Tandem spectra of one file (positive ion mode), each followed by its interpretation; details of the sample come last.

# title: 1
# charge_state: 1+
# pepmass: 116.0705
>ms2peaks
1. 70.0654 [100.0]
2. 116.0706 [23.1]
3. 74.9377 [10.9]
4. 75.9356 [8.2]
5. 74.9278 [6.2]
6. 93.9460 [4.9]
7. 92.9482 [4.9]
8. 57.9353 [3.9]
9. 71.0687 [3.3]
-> [M+H]+ of C5H9NO2: Proline, O=C(O)C1CCCN1. Confidence 0.93. RT = 14 s.
Annotated peaks: m/z 70.0654 C4H8N+ pyrrolinium (proline/pyrrolidine immonium); m/z 116.0706 C5H10NO2+ (precursor)
Possible structures for C5H9NO2 [M+H]+ (probability): 0.93 Proline, O=C(O)C1CCCN1; 0.07 something else

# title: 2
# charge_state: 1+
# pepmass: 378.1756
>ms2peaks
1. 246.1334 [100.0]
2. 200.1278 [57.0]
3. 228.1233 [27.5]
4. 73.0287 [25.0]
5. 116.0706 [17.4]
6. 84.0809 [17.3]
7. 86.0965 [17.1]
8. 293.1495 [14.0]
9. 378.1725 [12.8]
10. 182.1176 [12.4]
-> Ion formula probably C16H28NO9+. Confidence 0.53. RT = 25 s.
Annotated peaks: m/z 73.0287 C3H5O2+; m/z 84.0809 C5H10N+; m/z 86.0965 C5H12N+; m/z 116.0706 C5H10NO2+; m/z 182.1176 C10H16NO2+; m/z 200.1278 C10H18NO3+; m/z 228.1233 C11H18NO4+; m/z 246.1334 C11H20NO5+; m/z 378.1725 C16H28NO9+ (precursor)

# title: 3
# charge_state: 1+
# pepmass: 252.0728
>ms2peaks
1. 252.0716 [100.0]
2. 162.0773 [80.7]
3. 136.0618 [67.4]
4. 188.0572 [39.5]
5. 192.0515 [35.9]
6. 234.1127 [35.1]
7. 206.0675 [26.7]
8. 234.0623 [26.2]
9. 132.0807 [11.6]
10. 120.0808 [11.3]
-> The ion is C9H10N5O4+. Likely class: Carboxylic acids and derivatives. Confidence 1.00. RT = 40 s.
Annotated peaks: m/z 136.0618 C5H6N5+; m/z 162.0773 C7H8N5+ (C2H2O4 lost); m/z 188.0572 C8H6N5O+ (CH2O2 + H2O lost); m/z 192.0515 C7H6N5O2+ (C2H4O2 lost); m/z 206.0675 C8H8N5O2+ (CH2O2 lost); m/z 234.0623 C9H8N5O3+ (H2O lost); m/z 252.0716 C9H10N5O4+ (precursor)

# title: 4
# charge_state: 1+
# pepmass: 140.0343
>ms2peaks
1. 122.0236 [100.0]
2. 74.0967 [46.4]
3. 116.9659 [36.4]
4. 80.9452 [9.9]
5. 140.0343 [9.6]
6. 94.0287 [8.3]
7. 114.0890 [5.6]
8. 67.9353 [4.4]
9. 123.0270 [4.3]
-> C6H6NO3+; most likely C6H5NO3 as [M+H]+. No structure assigned. Confidence 0.92. RT = 63 s.
Annotated peaks: m/z 94.0287 C5H4NO+ (CH2O2 lost); m/z 122.0236 C6H4NO2+ (H2O lost); m/z 140.0343 C6H6NO3+ (precursor)
Possible structures for C6H5NO3 [M+H]+ (probability): 0.06 2-hydroxy-2H-pyridine-5-carboxylic acid, O=C(O)C1=C=NC(O)C=C1; 0.05 5-formyl-1H-pyrrole-2-carboxylic acid, O=Cc1ccc(C(=O)O)[nH]1; 0.89 something else

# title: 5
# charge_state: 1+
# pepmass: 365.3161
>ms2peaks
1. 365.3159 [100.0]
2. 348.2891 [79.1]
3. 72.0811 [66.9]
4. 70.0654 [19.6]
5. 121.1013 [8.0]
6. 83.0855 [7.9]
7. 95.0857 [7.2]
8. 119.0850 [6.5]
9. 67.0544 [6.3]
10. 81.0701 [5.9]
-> The ion is C22H41N2O2+. Confidence 0.99. RT = 278 s.
Annotated peaks: m/z 67.0544 C5H7+; m/z 70.0654 C4H8N+; m/z 72.0811 C4H10N+; m/z 81.0701 C6H9+; m/z 83.0855 C6H11+; m/z 95.0857 C7H11+; m/z 119.0850 C9H11+; m/z 121.1013 C9H13+; m/z 348.2891 C22H38NO2+ (NH3 lost); m/z 365.3159 C22H41N2O2+ (precursor)

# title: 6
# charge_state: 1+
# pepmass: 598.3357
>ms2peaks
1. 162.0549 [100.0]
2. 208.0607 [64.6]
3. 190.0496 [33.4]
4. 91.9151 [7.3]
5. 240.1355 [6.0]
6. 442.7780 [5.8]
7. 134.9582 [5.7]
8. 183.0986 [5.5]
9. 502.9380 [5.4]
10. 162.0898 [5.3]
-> No confident match or formula. RT = 313 s

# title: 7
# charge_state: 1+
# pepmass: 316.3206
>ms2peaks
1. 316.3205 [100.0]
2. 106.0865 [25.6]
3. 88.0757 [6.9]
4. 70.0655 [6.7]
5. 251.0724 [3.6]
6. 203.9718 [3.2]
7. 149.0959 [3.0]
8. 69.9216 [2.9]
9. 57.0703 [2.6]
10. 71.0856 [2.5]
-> The ion is C19H42NO2+. Confidence 1.00. RT = 357 s.
Annotated peaks: m/z 57.0703 C4H9+; m/z 71.0856 C5H11+; m/z 316.3205 C19H42NO2+ (precursor)

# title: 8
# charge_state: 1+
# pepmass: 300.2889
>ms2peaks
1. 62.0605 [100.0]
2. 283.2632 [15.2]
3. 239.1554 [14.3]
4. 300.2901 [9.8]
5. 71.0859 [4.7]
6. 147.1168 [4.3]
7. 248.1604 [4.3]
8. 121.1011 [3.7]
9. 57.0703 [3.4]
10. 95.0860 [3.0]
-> N-acylethanolamine; NAE 16:0; C18H37NO2; [M+H]+. The spectrum gives chain length, not branching or attachment site. RT = 438 s.
Annotated peaks: m/z 62.0605 C2H8NO+; m/z 71.0859 C5H11+; m/z 147.1168 C11H15+; m/z 283.2632 C18H35O2+ (NH3 lost); m/z 300.2901 C18H38NO2+ (precursor)

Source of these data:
Species: Mus musculus
Acquired on: Q Exactive
Treatment: BBS (control)
Latitude and longitude as deposited: 42.06 N, 87.67 W
Time: post stress
Extract: methanol-water (1:1)
Sleep: sleep deprivation
Material: stool
Strain: C57BL/6N
Method: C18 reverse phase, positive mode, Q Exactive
Dataset: ONR Primary - Stool
